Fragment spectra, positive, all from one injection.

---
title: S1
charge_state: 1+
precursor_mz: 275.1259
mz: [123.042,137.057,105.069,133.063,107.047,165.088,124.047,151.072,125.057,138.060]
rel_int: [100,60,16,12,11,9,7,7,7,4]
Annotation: C16H19O4+; most likely C16H18O4 as [M+H]+. No structure assigned. Likely class: Linear 1,3-diarylpropanoids. tR 308 s.
Peak assignments: 165.088 C10H13O2+; 137.057 C8H9O2+; 133.063 C9H9O+; 125.057 C7H9O2+; 123.042 C7H7O2+; 107.047 C7H7O+; 105.069 C8H9+
Structure candidates for C16H18O4 [M+H]+, most likely first: COc1cc(O)ccc1CCCc1ccc(O)c(O)c1 (in silico): 0.14; none of these: 0.86

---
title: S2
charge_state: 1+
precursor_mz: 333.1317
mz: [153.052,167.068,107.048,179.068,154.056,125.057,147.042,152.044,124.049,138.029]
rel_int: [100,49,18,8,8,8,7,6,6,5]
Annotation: C18H21O6+; most likely C18H20O6 as [M+H]+. No structure assigned. Likely class: Isoflavonoids. tR 313 s.
Peak assignments: 179.068 C10H11O3+; 167.068 C9H11O3+; 153.052 C8H9O3+; 147.042 C9H7O2+; 107.048 C7H7O+
Structure candidates for C18H20O6 [M+H]+, most likely first: Duartin (-), COc1ccc(C2COc3c(ccc(O)c3OC)C2)c(OC)c1O: 0.34; COc1ccc2c(c1OC)OCC(c1ccc(O)c(O)c1OC)C2: 0.04; none of these: 0.62

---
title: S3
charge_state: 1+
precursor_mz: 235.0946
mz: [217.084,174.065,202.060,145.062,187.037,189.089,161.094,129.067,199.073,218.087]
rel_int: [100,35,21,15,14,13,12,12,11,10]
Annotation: C13H15O4+; most likely C13H14O4 as [M+H]+. No structure assigned. tR 321 s.
Peak assignments: 217.084 C13H13O3+ (H2O lost); 199.073 C13H11O2+ (2 H2O lost); 189.089 C12H13O2+ (CH2O2 lost); 187.037 C11H7O3+ (C2H8O lost); 161.094 C11H13O+ (C2H2O3 lost); 145.062 C10H9O+ (C3H6O3 lost); 129.067 C10H9+

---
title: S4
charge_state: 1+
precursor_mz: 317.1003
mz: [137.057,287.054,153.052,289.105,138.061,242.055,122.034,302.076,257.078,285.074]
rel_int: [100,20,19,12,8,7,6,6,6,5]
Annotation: The ion is C17H17O6+. tR 326 s.
Peak assignments: 289.105 C16H17O5+ (CO lost); 287.054 C15H11O6+ (C2H6 lost); 285.074 C16H13O5+ (CH4O lost); 257.078 C15H13O4+ (C2H4O2 lost); 153.052 C8H9O3+; 137.057 C8H9O2+

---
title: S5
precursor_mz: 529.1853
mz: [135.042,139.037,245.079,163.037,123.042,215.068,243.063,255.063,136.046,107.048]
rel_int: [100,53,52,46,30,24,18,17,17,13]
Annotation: Unknown. tR 329 s.

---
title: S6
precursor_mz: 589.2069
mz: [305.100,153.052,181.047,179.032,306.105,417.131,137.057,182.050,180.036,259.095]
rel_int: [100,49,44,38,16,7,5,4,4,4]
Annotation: No annotation. tR 332 s.

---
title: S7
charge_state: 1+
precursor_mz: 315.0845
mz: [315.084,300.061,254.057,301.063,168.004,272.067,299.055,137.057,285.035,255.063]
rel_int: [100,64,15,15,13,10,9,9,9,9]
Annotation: The ion is C17H15O6+. tR 334 s.
Peak assignments: 315.084 C17H15O6+ (precursor); 285.035 C15H9O6+ (C2H6 lost); 255.063 C15H11O4+ (C2H4O2 lost); 137.057 C8H9O2+

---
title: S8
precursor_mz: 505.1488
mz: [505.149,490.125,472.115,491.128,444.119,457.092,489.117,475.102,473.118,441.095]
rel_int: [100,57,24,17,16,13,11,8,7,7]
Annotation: Unknown. tR 335 s.

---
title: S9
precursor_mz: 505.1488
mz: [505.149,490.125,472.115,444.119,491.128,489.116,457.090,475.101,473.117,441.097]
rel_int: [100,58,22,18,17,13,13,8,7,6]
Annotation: No annotation. tR 337 s.

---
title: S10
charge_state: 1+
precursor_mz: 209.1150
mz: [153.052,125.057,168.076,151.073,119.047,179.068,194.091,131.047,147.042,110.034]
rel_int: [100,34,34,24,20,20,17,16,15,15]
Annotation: C12H17O3+; most likely C12H16O3 as [M+H]+. No structure assigned. Likely class: Phenol ethers. tR 349 s.
Peak assignments: 179.068 C10H11O3+ (C2H6 lost); 153.052 C8H9O3+ (C4H8 lost); 151.073 C9H11O2+ (C3H6O lost); 147.042 C9H7O2+ (C3H10O lost); 131.047 C9H7O+ (C3H10O2 lost); 125.057 C7H9O2+ (C5H8O lost); 119.047 C8H7O+ (C4H10O2 lost)
Structure candidates for C12H16O3 [M+H]+, most likely first: Elemicin, C=CCc1cc(OC)c(OC)c(OC)c1: 0.55; gamma-Asarone, C=CCc1cc(OC)c(OC)cc1OC: 0.20; none of these: 0.25

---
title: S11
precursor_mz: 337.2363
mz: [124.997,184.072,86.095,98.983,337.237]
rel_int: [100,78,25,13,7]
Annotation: No annotation. tR 359 s.

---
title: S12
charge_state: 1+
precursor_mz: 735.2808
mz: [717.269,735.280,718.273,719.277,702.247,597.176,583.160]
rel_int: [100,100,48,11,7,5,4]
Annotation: Level 4: C35H41F3N4O10 | [M+H]+. tR 368 s.
Peak assignments: 735.280 C35H42F3N4O10+ (precursor); 717.269 C35H40F3N4O9+ (H2O lost)

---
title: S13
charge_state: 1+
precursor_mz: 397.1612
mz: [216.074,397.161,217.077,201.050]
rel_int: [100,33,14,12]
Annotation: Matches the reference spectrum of 4-[2-(2,6-dimethoxy-4-prop-2-enylphenoxy)-1-hydroxypropyl]-2-methoxyphenol. Formula C21H26O6, ion [M+Na]+, structure CC(Oc1c(OC)cc(CC=C)cc1OC)C(O)c1ccc(O)c(OC)c1. Belongs to Lignans, neolignans and related compounds. tR 371 s.
Peak assignments: 397.161 C21H26NaO6+ (precursor); 201.050 C10H10NaO3+

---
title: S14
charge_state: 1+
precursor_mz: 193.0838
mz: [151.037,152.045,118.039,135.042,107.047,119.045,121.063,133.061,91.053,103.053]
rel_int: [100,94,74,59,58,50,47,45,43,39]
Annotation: The ion is C11H13O3+. tR 371 s.
Peak assignments: 151.037 C8H7O3+ (C3H6 lost); 135.042 C8H7O2+ (C3H6O lost); 121.063 C8H9O+ (C3H4O2 lost); 107.047 C7H7O+ (C4H6O2 lost); 103.053 C8H7+ (C3H6O3 lost); 91.053 C7H7+

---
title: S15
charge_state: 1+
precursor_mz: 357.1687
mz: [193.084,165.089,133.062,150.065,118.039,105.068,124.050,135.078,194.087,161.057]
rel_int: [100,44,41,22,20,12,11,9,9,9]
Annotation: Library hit: 4-[2-(2,6-dimethoxy-4-prop-2-enylphenoxy)-1-hydroxypropyl]-2-methoxyphenol; C21H26O6; [M+H-H2O]+; C=CCc1cc(OC)c(OC(C)C(O)c2ccc(O)c(OC)c2)c(OC)c1. Belongs to Lignans, neolignans and related compounds. tR 372 s.
Peak assignments: 193.084 C11H13O3+; 165.089 C10H13O2+; 161.057 C10H9O2+; 135.078 C9H11O+; 133.062 C9H9O+; 105.068 C8H9+

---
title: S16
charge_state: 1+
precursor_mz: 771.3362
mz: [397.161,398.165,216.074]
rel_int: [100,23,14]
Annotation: The ion is C42H52NaO12+. tR 372 s.

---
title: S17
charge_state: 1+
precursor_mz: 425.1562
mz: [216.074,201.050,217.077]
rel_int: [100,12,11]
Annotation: C22H26NaO7+; most likely C22H26O7 as [M+Na]+. No structure assigned. tR 373 s.
Peak assignments: 201.050 C10H10NaO3+
Structure candidates for C22H26O7 [M+Na]+, most likely first: C=CCc1cc(OC)c(OC(C)C(O)c2cc(OC)c3c(c2)OCO3)c(OC)c1: 0.11; none of these: 0.89

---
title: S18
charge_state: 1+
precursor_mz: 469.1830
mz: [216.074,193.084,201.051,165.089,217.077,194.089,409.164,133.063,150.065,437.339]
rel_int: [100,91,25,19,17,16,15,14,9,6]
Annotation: C24H30NaO8+; most likely C24H30O8 as [M+Na]+. No structure assigned. tR 391 s.
Peak assignments: 193.084 C11H13O3+; 165.089 C10H13O2+; 133.063 C9H9O+

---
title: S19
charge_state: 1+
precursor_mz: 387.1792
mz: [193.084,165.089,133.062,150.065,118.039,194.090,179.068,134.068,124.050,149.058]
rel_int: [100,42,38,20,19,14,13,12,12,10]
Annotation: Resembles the [M+H-H2O]+ spectrum of 2-(4-Allyl-2,6-dimethoxyphenoxy)-1-(3,4,5-trimethoxyphenyl)-1-propanol (C=CCc1cc(OC)c(OC(C)C(O)c2cc(OC)c(OC)c(OC)c2)c(OC)c1, m/z 401.1959); the precursor differs by -CH2. That gives C22H27O6+. Treat the relationship as a lead only. tR 391 s.
Peak assignments: 193.084 C11H13O3+; 179.068 C10H11O3+; 165.089 C10H13O2+; 149.058 C9H9O2+; 133.062 C9H9O+

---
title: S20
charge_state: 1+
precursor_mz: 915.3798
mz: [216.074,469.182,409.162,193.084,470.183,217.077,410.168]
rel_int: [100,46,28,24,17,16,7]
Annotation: The ion is C48H60NaO16+. tR 392 s.
Peak assignments: 193.084 C11H13O3+
Structure candidates for C24H30O8 [2M+Na]+, most likely first: CC=Cc1cc(OC)c(OC(C)C(OC(C)=O)c2cc(OC)c(O)c(OC)c2)c(OC)c1: 0.20; none of these: 0.80

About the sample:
Source given for the study: food metagenome
Acquired on: maXis
Study design: A broad survey of food and beverage samples (plant, animal, fungal, complex foods and drinks) profiled by untargeted LC-MS/MS after a standard ethanol extraction. The design is a reference catalogue of many food types rather than a controlled intervention.
Run details: food category: beverage_alcoholic; extract: ethanol-water (9:1); setting: liquid; material: beverage; method: C18 reverse phase UHPLC, ESI positive, Bruker maXis impact HD
Data set: GFOP - Food - Beverage - Data set 1
